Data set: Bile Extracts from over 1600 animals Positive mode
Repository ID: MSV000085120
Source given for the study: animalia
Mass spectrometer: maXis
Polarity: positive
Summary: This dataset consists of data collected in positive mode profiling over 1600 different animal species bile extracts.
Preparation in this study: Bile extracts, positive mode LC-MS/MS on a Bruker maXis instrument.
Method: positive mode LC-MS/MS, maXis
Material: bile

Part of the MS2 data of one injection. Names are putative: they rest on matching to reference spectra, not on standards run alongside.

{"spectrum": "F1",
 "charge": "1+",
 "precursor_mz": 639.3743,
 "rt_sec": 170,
 "peaks": [[413.201, 898], [395.264, 411], [344.173, 533], [343.167, 1337], [342.166, 10000], [246.115, 1063], [245.113, 6196], [227.171, 1244], [199.180, 933, "C11H23N2O+"], [195.111, 469], [169.103, 670], [141.101, 754, "C7H13N2O+"]]}
-> C30H51N6O9+; most likely C30H50N6O9 as [M+H]+. No structure assigned. Likely class: Polypeptides.

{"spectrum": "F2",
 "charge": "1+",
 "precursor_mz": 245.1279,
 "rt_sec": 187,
 "peaks": [[243.011, 792], [241.015, 549], [219.014, 488], [218.133, 605], [217.134, 1101, "C13H17N2O+"], [217.092, 508], [215.022, 577], [197.009, 475], [189.138, 549, "C12H17N2+"], [186.993, 475], [182.092, 667], [176.017, 585], [174.037, 496], [172.113, 1560, "C12H14N+"], [170.096, 784, "C12H12N+"], [158.013, 488], [155.078, 817], [154.072, 10000], [153.069, 1422, "C12H9+"], [148.078, 459], [145.099, 459], [125.081, 504], [121.086, 1593], [120.080, 8706, "C8H10N+"], [116.988, 695], [103.057, 2474], [98.975, 479], [98.060, 2357, "C5H8NO+"]]}
-> C14H17N2O2+; most likely C14H16N2O2 as [M+H]+. No structure assigned. Likely class: Carboxylic acids and derivatives.
Candidates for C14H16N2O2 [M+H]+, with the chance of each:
cyclo(L-Phe-D-Pro), O=C1NC(Cc2ccccc2)C(=O)N2CCCC12 (0.28)
something else (0.72)

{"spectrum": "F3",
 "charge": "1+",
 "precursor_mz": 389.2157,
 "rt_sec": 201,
 "peaks": [[286.130, 454], [255.108, 524, "C9H19O8+"], [213.184, 624, "C13H25O2+"], [199.075, 469, "C13H11O2+"], [195.178, 1636], [195.151, 450], [178.168, 1385], [177.164, 10000, "C13H21+"], [176.148, 528], [175.149, 2695, "C13H19+"], [149.134, 577, "C11H17+"], [149.059, 492, "C9H9O2+"], [141.021, 437], [137.132, 1398, "C10H17+"], [135.116, 1342, "C10H15+"], [133.102, 2427, "C10H13+"], [132.103, 528], [129.107, 1061], [125.098, 428], [122.108, 914], [121.100, 3445, "C9H13+"], [119.087, 1148, "C9H11+"], [111.073, 630], [107.087, 2451, "C8H11+"], [95.086, 864, "C7H11+"]]}
-> Ion formula C19H33O8+; adduct and structure open.

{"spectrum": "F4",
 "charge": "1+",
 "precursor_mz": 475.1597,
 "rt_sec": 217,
 "peaks": [[300.128, 681], [299.126, 2800, "C18H19O4+"], [282.124, 955], [281.117, 5303, "C18H17O3+"], [264.108, 1133], [263.107, 5303, "C18H15O2+"], [253.123, 640, "C17H17O2+"], [245.095, 1370, "C18H13O+"], [235.111, 856, "C17H15O+"], [159.080, 988, "C11H11O+"], [149.060, 1111, "C9H9O2+"], [145.066, 1816, "C10H9O+"], [134.068, 1104], [133.065, 10000, "C9H9O+"], [121.066, 432, "C8H9O+"], [108.052, 623], [107.049, 6001, "C7H7O+"]]}
-> C24H27O10+; most likely C24H26O10 as [M+H]+. No structure assigned. Likely class: Lignan glycosides.
Candidates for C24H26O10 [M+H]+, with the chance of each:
Enterolactone 3''-glucuronide, O=C1OCC(Cc2cccc(OC3OC(C(=O)O)C(O)C(O)C3O)c2)C1Cc1cccc(O)c1 (0.36)
Enterolactone 3'-glucuronide, O=C1OCC(Cc2cccc(O)c2)C1Cc1cccc(OC2OC(C(=O)O)C(O)C(O)C2O)c1 (0.32)
something else (0.32)

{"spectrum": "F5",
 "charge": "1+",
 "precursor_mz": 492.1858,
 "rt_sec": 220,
 "peaks": [[373.094, 1067], [300.123, 1082, "C17H18NO4+"], [299.127, 5732, "C18H19O4+"], [282.116, 2651, "C10H20NO8+"], [281.118, 6592, "C18H17O3+"], [279.204, 945], [264.109, 1383], [263.106, 6450, "C18H15O2+"], [259.116, 1060, "C12H19O6+"], [253.121, 1624, "C17H17O2+"], [245.100, 1140, "C11H17O6+"], [235.112, 1029, "C17H15O+"], [201.124, 774], [199.115, 1147], [186.134, 774], [182.126, 1017], [171.115, 797, "C13H15+"], [161.058, 781, "C10H9O2+"], [159.079, 1410, "C11H11O+"], [149.061, 1555, "C9H9O2+"], [145.066, 1902, "C10H9O+"], [141.018, 1799, "C6H5O4+"], [134.067, 1383], [133.064, 10000, "C9H9O+"], [129.103, 960], [120.078, 1025], [107.087, 827], [107.049, 4502, "C7H7O+"]]}
-> Ion formula C24H30NO10+; adduct and structure open. Likely class: Lignan glycosides.

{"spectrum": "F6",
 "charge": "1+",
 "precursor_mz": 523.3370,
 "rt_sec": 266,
 "peaks": [[502.256, 1747], [469.302, 2942, "C28H41N2O4+"], [428.283, 1787], [410.272, 1359], [395.274, 1606], [394.271, 6499, "C26H36NO2+"], [366.281, 1852], [338.257, 2590], [337.252, 10000, "C19H33N2O3+"], [335.238, 2097, "C17H35O6+"], [319.242, 4226], [309.268, 1072], [295.237, 1150, "C17H31N2O2+"], [295.208, 1096, "C14H31O6+"], [293.227, 1731], [255.174, 1671, "C18H23O+"], [229.155, 1049, "C11H21N2O3+"], [227.144, 1879, "C16H19O+"], [213.164, 2125, "C16H21+"], [211.146, 1379], [209.133, 1674, "C16H17+"], [199.149, 1085, "C15H19+"], [185.129, 1100, "C9H17N2O2+"], [171.118, 1092], [159.121, 1177], [158.082, 1068], [148.007, 2571], [133.062, 2344, "C4H9N2O3+"]]}
-> [M+H]+ of C28H46N2O7; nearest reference CC(CCC(=O)NCC(=O)NCC(=O)O)C1CCC2C3C(O)CC4CC(O)CCC4(C)C3CC(O)C12C, or a close isomer.

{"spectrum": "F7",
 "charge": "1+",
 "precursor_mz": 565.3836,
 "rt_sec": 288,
 "peaks": [[511.353, 1604, "C31H47N2O4+"], [413.289, 870], [412.284, 3052], [395.278, 2617], [394.272, 8252], [367.281, 654], [366.278, 2080], [355.263, 1009, "C24H35O2+"], [338.253, 2715], [337.251, 10000, "C19H33N2O3+"], [320.245, 1366], [319.240, 4658, "C19H31N2O2+"], [311.235, 957], [295.241, 1964], [295.209, 1270, "C14H31O6+"], [293.225, 2394], [229.157, 872], [227.181, 958, "C17H23+"], [227.145, 1247, "C16H19O+"], [213.163, 1294, "C16H21+"], [211.150, 1188, "C16H19+"], [209.133, 1272, "C16H17+"], [199.149, 1089, "C15H19+"], [175.107, 4304, "C7H15N2O3+"], [157.099, 1012], [129.103, 2037], [118.087, 2203], [114.054, 1027, "C5H8NO2+"]]}
-> Level 3: related to the [M+H]+ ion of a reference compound, CC(CCC(=O)NCC(=O)NCC(=O)O)C1CCC2C3C(O)CC4CC(O)CCC4(C)C3CC(O)C12C, with +C3H6 (+42.0470 Da). Ion C31H53N2O7+, neutral C31H52N2O7. The formula is firmer than the structure.

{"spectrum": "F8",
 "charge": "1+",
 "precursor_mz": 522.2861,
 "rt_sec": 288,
 "peaks": [[522.291, 416, "C26H45NNaO6S+ precursor"], [520.232, 402], [505.279, 1154], [504.275, 1783, "C26H43NNaO5S+"], [502.231, 428], [488.255, 525], [487.271, 1957], [486.263, 4607], [412.281, 1022], [398.277, 564], [397.273, 2659], [379.256, 582], [362.238, 412], [361.240, 1177], [349.270, 1360], [339.259, 576], [337.260, 424], [229.151, 537], [211.147, 463], [203.180, 481], [201.163, 509], [184.076, 1284], [148.004, 10000]]}
-> Tentative: Taurodeoxycholic acid (C26H45NO6S, [M+Na]+), CC(CCC(=O)NCCS(=O)(=O)O)C1CCC2C3CCC4CC(O)CCC4(C)C3CC(O)C12C, or a close isomer. Could also be Taurochenodeoxycholic acid (CC(CCC(=O)NCCS(=O)(=O)O)C1CCC2C3C(O)CC4CC(O)CCC4(C)C3CCC12C). (Lipids and lipid-like molecules > Steroids and steroid derivatives)

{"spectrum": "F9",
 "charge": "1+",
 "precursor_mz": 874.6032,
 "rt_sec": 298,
 "peaks": [[467.319, 662], [466.313, 2338], [449.307, 608], [448.304, 2106], [431.299, 2101, "C23H43O7+"], [430.292, 6313, "C26H40NO4+"], [414.294, 575], [413.288, 3296], [412.283, 10000, "C26H38NO3+"], [338.254, 492], [337.251, 2045, "C24H33O+"], [319.241, 430, "C24H31+"]]}
-> Ion formula C50H84NO11+; adduct and structure open. This ion alone may not settle the call.

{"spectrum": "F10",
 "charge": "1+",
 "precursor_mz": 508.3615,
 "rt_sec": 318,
 "peaks": [[489.276, 2074], [488.279, 3694], [454.326, 3835, "C29H44NO3+"], [412.285, 1851, "C26H38NO3+"], [338.256, 2114], [337.251, 9189], [320.241, 1771, "C16H34NO5+"], [319.243, 4631], [253.196, 1137, "C19H25+"], [229.158, 1528, "C16H21O+"], [227.182, 2000], [227.143, 3186, "C16H19O+"], [225.166, 1415], [213.164, 2395, "C16H21+"], [211.148, 2834, "C16H19+"], [209.133, 2484, "C16H17+"], [201.160, 1119], [200.125, 1652], [199.147, 2064, "C15H19+"], [185.135, 1333], [184.074, 1154, "C12H10NO+"], [173.133, 1156, "C13H17+"], [159.115, 1511, "C12H15+"], [158.081, 1945, "C7H12NO3+"], [157.100, 1156, "C12H13+"], [148.004, 10000], [145.102, 1376, "C11H13+"], [118.086, 1215, "C5H12NO2+"]]}
-> Ion formula C29H50NO6+; adduct and structure open. Likely class: Steroids and steroid derivatives.

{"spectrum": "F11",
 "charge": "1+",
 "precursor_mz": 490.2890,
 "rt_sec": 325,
 "peaks": [[488.296, 6870], [488.192, 486], [471.292, 433], [470.273, 714], [432.223, 1219], [431.217, 4319, "C19H37NaO7P+"], [413.261, 729, "C19H42O7P+"], [309.234, 457], [285.236, 1533], [258.111, 433], [184.074, 10000], [146.984, 1537, "C4H4O4P+"], [125.000, 806], [104.109, 3447, "C5H14NO+"], [104.083, 448]]}
-> Ion formula C22H46NNaO7P+; adduct and structure open. Likely class: Glycerophospholipids.

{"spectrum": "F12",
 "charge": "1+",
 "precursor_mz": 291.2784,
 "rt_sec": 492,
 "peaks": [[291.278, 10000, "C19H35N2+ precursor"], [289.255, 113], [277.255, 95], [276.256, 457], [274.242, 114], [263.248, 152, "C17H31N2+"], [150.116, 159], [149.105, 87], [137.106, 213, "C8H13N2+"], [136.099, 82], [135.091, 269, "C8H11N2+"], [123.086, 81], [122.084, 262], [121.076, 299, "C7H9N2+"], [110.082, 173], [109.077, 2007, "C6H9N2+"], [108.070, 333]]}
-> Ion formula C19H35N2+; adduct and structure open.

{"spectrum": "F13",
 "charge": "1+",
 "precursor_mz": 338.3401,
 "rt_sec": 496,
 "peaks": [[338.338, 10000, "C22H44NO+ precursor"], [321.312, 4966, "C22H41O+"], [304.304, 2014], [303.303, 4775, "C22H39+"], [296.332, 2913, "C20H42N+"], [212.202, 2715, "C13H26NO+"], [205.195, 2369], [191.181, 2313], [177.162, 2172, "C13H21+"], [163.149, 5190, "C12H19+"], [153.129, 2101, "C10H17O+"], [149.132, 6104, "C11H17+"], [142.127, 2634], [139.111, 3079, "C9H15O+"], [135.116, 8726, "C10H15+"], [128.108, 4368, "C7H14NO+"], [125.095, 3120, "C8H13O+"], [123.117, 3252, "C9H15+"], [121.103, 4377, "C9H13+"], [114.092, 6694, "C6H12NO+"], [111.117, 2400, "C8H15+"], [111.081, 5791, "C7H11O+"], [109.102, 5684, "C8H13+"], [107.084, 6274, "C8H11+"], [100.076, 4790, "C5H10NO+"], [97.100, 3308, "C7H13+"], [97.066, 2136, "C6H9O+"], [95.086, 7148, "C7H11+"]]}
-> Ion formula C22H44NO+; adduct and structure open. Likely class: Fatty Acyls.

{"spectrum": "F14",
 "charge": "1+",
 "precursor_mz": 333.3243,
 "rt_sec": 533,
 "peaks": [[333.323, 10000, "C22H41N2+ precursor"], [331.309, 65], [319.308, 163, "C21H39N2+"], [318.302, 353], [277.260, 176], [149.107, 174, "C9H13N2+"], [137.110, 67], [136.096, 246], [135.093, 200, "C8H11N2+"], [124.090, 76], [123.092, 1606, "C7H11N2+"], [123.059, 98], [122.081, 91]]}
-> Ion formula C22H41N2+; adduct and structure open.
Candidates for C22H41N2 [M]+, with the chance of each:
N,N-dimethyl-1-pentadecylpyridin-1-ium-4-amine, CCCCCCCCCCCCCCC[n+]1ccc(N(C)C)cc1 (0.30)
something else (0.70)

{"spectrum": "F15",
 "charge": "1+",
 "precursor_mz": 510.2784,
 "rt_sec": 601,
 "peaks": [[510.279, 10000, "C27H34F2N7O+ precursor"], [492.272, 571, "C27H32F2N7+"], [450.249, 429, "C26H30F2N5+"], [283.262, 800], [256.257, 1135], [155.129, 435, "C7H15N4+"], [149.120, 471, "C5H14FN4+"]]}
-> Level 4: C27H33F2N7O | [M+H]+.
